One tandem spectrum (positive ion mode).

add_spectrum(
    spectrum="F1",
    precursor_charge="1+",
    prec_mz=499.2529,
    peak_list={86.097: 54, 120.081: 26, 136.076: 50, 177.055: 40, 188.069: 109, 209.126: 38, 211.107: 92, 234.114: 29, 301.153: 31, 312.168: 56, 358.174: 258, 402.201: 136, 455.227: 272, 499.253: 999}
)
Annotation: Likely formula C24H36N4O6 ([M+Na]+, ion C24H36N4NaO6+). Retention 139 s.
Structure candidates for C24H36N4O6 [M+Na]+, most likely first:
- CCC(C)C(NC(=O)C(N)C(C)O)C(=O)NC(Cc1ccccc1)C(=O)N1CCCC1C(=O)O (in silico) (0.11)
- CC(C)CC(NC(=O)C(N)C(C)O)C(=O)NC(Cc1ccccc1)C(=O)N1CCCC1C(=O)O (in silico) (0.04)
- something else (0.85)

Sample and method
Species: Mus musculus
Mass spectrometer: Q Exactive
Preparation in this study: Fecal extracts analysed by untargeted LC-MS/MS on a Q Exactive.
Medium: normal chow diet
Material: feces
Treatment: BSH active (BSH+)
Study: BSH diet mouse fecal QE
Keywords: bile, bile salt hydrolase, diet, fecal
